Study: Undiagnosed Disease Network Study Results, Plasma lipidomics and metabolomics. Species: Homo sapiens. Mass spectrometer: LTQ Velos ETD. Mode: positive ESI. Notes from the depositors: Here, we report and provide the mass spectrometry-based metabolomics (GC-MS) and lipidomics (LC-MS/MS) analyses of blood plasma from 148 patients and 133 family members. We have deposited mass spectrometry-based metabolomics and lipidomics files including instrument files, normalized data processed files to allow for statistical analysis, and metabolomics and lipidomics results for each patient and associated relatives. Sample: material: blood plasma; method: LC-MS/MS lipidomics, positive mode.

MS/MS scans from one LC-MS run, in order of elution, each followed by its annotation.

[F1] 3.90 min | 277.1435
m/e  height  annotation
109.1014  1.2
149.0235  100.0  C8H5O3+
161.0599  3.6
165.1276  2.1
175.0756  13.9  C11H11O2+
203.0707  11.8  C12H11O3+ loss of C4H10O
221.0811  3.4
259.2067  1.4
277.1427  13.8  C16H21O4+ (precursor)
Identity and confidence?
Ion C16H21O4+, likely [M+H]+ of C16H20O4; structure open.

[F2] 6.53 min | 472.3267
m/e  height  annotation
117.0547  100.0  C5H9O3+
121.0648  11.6  C8H9O+
161.0811  11.3  C7H13O4+
165.0912  16.8  C10H13O2+
197.1175  6.4  C11H17O3+
209.1174  9.9  C12H17O3+
233.1903  13.8  C16H25O+
277.2166  19.3  C18H29O2+
343.1754  10.3  C17H27O7+
472.3284  3.8  C25H46NO7+ (precursor)
What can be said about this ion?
Ion C25H46NO7+, likely [M+NH4]+ of C25H42O7; structure open.
Chance of each structure for C25H42O7 [M+NH4]+: COC(=O)COCCOCCOCCOCCOc1ccc(C(C)(C)CC(C)(C)C)cc1 (in silico) (21%) | CCCCCCCCc1ccc(OCCOCCOCCOCCOCC(=O)OC)cc1 (4%) | none of these (75%)

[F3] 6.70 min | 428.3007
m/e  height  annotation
117.0548  100.0  C5H9O3+
121.0650  8.2  C8H9O+
153.0914  3.6
161.0811  4.4  C7H13O4+
165.0914  18.1  C10H13O2+
209.1177  2.2
221.1177  7.3  C13H17O3+
233.1904  7.1  C16H25O+
277.2168  14.0  C18H29O2+
299.1495  20.3  C15H23O6+
What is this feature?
Composition C23H42NO6+; not identified further. Class: Benzene and substituted derivatives.

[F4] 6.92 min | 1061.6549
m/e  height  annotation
104.1070  45.1  C5H14NO+
146.9821  3.9
337.2746  2.2
483.2492  100.0
542.3229  32.4
What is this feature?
Composition C52H100N2NaO14P2+; not identified further.

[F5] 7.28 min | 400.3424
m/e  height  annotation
85.0380  10.3
199.0624  8.8
200.0471  2.9
239.2053  11.5
299.1704  33.9
300.1606  34.2
311.3204  3.6
341.3056  100.0  C21H41O3+ loss of C2H5NO
382.3569  3.9
383.2433  6.2
Best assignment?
Composition C23H46NO4+; not identified further.

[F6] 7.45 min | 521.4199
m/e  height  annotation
111.0442  10.3  C6H7O2+
184.0737  12.6  C9H12O4+•
345.2799  6.7  C23H37O2+
359.2948  6.7  C24H39O2+
391.3580  6.9  C26H47O2+
457.4049  54.7  C31H53O2+ loss of CH2O2 + H2O
467.3896  32.5  C32H51O2+ loss of 3 H2O
485.3997  35.7  C32H53O3+ loss of 2 H2O
503.4106  20.5  C32H55O4+ loss of H2O
521.4216  100.0  C32H57O5+ (precursor)
Identity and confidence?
Best ion formula, uncertain: C32H57O5+.

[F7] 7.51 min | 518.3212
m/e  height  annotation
104.1072  47.9  C5H14NO+
105.1104  2.0
146.9825  12.0  C2H5NaO4P+
313.2753  6.9  C19H37O3+
314.2785  1.3
415.2239  1.7
459.2500  100.0  C21H41NaO7P+ loss of C3H9N
460.2530  21.9
518.3239  9.5  C24H50NNaO7P+ (precursor)
What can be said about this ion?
Lipid LPC 16:0 (C24H50NO7P, [M+Na]+); chains and positions are not fixed.

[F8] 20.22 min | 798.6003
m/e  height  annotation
184.0765  100.0  C12H10NO+
185.0711  2.0
506.4516  1.7
510.3765  1.6
617.7061  2.2
673.6108  37.7  C44H81O4+
674.6182  24.1  C44H82O4+•
739.5573  7.9
762.5791  3.9
777.0876  1.8
Best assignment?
Ion C45H85NO8P+, likely [M+H]+ of C45H84NO8P; structure open.

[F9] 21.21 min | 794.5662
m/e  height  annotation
95.0854  3.8
109.1012  2.7
119.0856  2.5
125.0000  3.3
131.0857  2.7
132.1385  2.7
184.0736  100.0  C5H15NO4P+
264.2689  12.0  C18H34N+
367.3215  2.6
653.5511  41.8  C43H73O4+
Which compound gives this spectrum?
Composition C45H81NO8P+; not identified further.

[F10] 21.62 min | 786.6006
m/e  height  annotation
184.0764  100.0  C12H10NO+
185.1028  1.4
524.3540  1.3
661.6284  2.0
662.5878  2.2
725.6334  1.5
726.5315  17.8
727.5479  10.7
768.6425  1.4
Best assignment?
Composition C44H85NO8P+; not identified further.

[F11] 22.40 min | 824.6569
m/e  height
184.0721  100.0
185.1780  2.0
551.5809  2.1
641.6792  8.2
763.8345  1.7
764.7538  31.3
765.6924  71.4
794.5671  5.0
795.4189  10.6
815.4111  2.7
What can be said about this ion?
[M+H]+ of PC O-40:4, C48H90NO7P (rule-based lipid annotation).

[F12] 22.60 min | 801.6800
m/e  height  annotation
184.0750  100.0  C12H10NO+
185.0607  16.8  C12H9O2+
186.0610  2.6
782.7839  18.3
783.7897  8.4
Best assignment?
Fragments are those of a sphingomyelin. Mass fits SM 41:1;O2, C46H93N2O6P, as [M+H]+.

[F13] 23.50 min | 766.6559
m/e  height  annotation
236.2379  3.9
250.2539  3.3
252.2695  12.5  C17H34N+
264.2690  100.0  C18H34N+
265.2724  11.3
282.2798  12.5  C18H36NO+
340.3582  3.0
586.5942  2.6
588.6097  5.2  C40H78NO+
604.6049  3.4
Which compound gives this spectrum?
Composition C46H88NO7+; not identified further. Class: Sphingolipids.

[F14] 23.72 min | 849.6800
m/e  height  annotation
146.9820  7.7  C2H5NaO4P+
184.0737  2.3
626.6233  1.3
640.6006  2.7
644.6362  2.4
666.6163  100.0
764.5943  2.8
790.6095  87.2  C45H86NNaO6P+ loss of C3H9N
849.6820  17.4  C48H95N2NaO6P+ (precursor)
What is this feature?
Lipid SM 43:2;O2 (C48H95N2O6P, [M+Na]+); chains and positions are not fixed.

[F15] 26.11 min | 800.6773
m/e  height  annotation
95.0854  5.7  C7H11+
109.1013  4.6  C8H13+
119.0857  3.9
161.1328  81.4  C12H17+
239.2375  5.1  C16H31O+
265.2531  8.5  C18H33O+
501.3950  32.0  C32H53O4+
527.4107  38.3  C34H55O4+
577.5200  100.0  C37H69O4+
578.5242  5.0
What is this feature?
Best ion formula, uncertain: C50H90NO6+.

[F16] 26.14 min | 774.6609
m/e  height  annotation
95.0854  8.9  C7H11+
97.1011  3.6
109.1013  7.1  C8H13+
119.0857  4.8  C9H11+
123.1171  4.7  C9H15+
137.1328  2.8
161.1328  95.8  C12H17+
239.2376  11.9  C16H31O+
501.3950  68.9  C32H53O4+
551.5048  100.0  C35H67O4+
Which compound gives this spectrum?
Ion C48H88NO6+, likely [M+NH4]+ of C48H84O6; structure open.
Chance of each structure for C48H84O6 [M+NH4]+: CCCCCCCCCCCCCCCC(=O)OCC(COC(=O)CCCCCCCCCCCCCCC)OC(=O)C(C)c1ccc(CC(C)C)cc1 (30%) | CCCCCCCCCCCCCCCC(=O)OCC(COC(=O)C(C)c1ccc(CC(C)C)cc1)OC(=O)CCCCCCCCCCCCCCC (in silico) (3%) | none of these (67%)

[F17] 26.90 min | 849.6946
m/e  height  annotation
547.4741  5.5  C35H63O4+
549.4890  11.3  C35H65O4+
569.4559  5.5
571.4724  15.7
573.4891  5.2  C37H65O4+
593.4561  8.8  C37H62NaO4+
595.4717  7.6
599.5052  4.4  C39H67O4+
621.4871  6.3  C39H66NaO4+
849.6958  100.0  C53H94NaO6+ (precursor)
Which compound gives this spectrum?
Best ion formula, uncertain: C53H94NaO6+.

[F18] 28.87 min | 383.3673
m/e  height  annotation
95.0854  38.3  C7H11+
109.1012  48.8  C8H13+
135.1171  80.5  C10H15+
147.1172  99.3  C11H15+
149.1328  47.0  C11H17+
161.1328  100.0  C12H17+
175.1484  48.8  C13H19+
189.1641  41.4  C14H21+
243.2110  46.4  C18H27+
257.2267  46.2  C19H29+
Which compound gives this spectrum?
Composition C28H47+; not identified further.
Chance of each structure: Campesterol, CC(C)C(C)CCC(C)C1CCC2C3CC=C4CC(O)CCC4(C)C3CCC12C as [M+H-H2O]+ (26%) | 6alpha-hydroxycampestanol, CC(C)C(C)CCC(C)C1CCC2C3CC(O)C4CC(O)CCC4(C)C3CCC12C as [M+H-2H2O]+ (4%) | none of these (70%)

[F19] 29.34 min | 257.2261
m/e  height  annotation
95.0854  4.4  C7H11+
109.1012  5.2  C8H13+
121.1014  3.9  C9H13+
135.1171  9.1  C10H15+
147.1172  12.5  C11H15+
149.1327  7.9  C11H17+
161.1328  13.2  C12H17+ loss of C7H12
175.1485  10.6  C13H19+ loss of C6H10
201.1642  5.2  C15H21+ loss of C4H8
257.2268  100.0  C19H29+ (precursor)
What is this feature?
Composition C19H29+; not identified further. Class: Steroids and steroid derivatives.
